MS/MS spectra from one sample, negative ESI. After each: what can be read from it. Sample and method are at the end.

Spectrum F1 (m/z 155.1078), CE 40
[84.022,24], [111.082,16] "C7H11O- loss of C2H4O", [137.098,25] "C9H13O- loss of H2O", [155.108,100] "C9H15O2- precursor"
Assignment: Ion C9H15O2-, likely [M-H]- of C9H16O2; structure open. tR 19.1 min.

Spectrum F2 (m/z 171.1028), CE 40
[59.014,15] "C2H3O2-", [78.959,16], [96.960,53], [99.890,10], [107.069,10], [127.077,60] "C7H11O2- loss of C2H4O", [127.113,18] "C8H15O- loss of CO2", [171.104,100] "C9H15O3- precursor"
Assignment: The ion is C9H15O3-. tR 19.2 min.

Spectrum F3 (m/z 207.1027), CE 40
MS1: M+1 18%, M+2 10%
[61.988,20], [66.928,8], [85.066,16] "C5H9O-", [91.019,11], [93.035,100] "C6H5O-", [94.862,6], [137.024,79] "C7H5O3- loss of C5H10", [207.103,70] "C12H15O3- precursor"
Assignment: The ion is C12H15O3-. tR 19.3 min.

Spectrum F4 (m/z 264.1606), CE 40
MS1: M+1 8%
[61.988,11], [86.094,3], [153.006,6], [178.051,55] "C9H8NO3- loss of C6H14", [179.059,5], [192.067,6] "C10H10NO3- loss of C5H12", [264.161,100] "C15H22NO3- precursor"
Assignment: The ion is C15H22NO3-. tR 19.3 min.

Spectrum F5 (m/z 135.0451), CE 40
[93.034,52] "C6H5O- loss of C2H2O", [98.003,39], [99.926,41], [107.050,40] "C7H7O- loss of CO", [135.045,100] "C8H7O2- precursor"
Assignment: Ion C8H7O2-, likely [M-H]- of C8H8O2; structure open. tR 19.4 min.
Ranked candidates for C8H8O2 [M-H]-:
  Phenylacetic acid, O=C(O)Cc1ccccc1 0.49
  2'-Hydroxyacetophenone, CC(=O)c1ccccc1O 0.08
  other 0.43

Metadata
Instrument: Thermo Q Exactive HF-X Orbitrap
Run type: pooled QC
Method: negative ion data-dependent MS/MS
Sample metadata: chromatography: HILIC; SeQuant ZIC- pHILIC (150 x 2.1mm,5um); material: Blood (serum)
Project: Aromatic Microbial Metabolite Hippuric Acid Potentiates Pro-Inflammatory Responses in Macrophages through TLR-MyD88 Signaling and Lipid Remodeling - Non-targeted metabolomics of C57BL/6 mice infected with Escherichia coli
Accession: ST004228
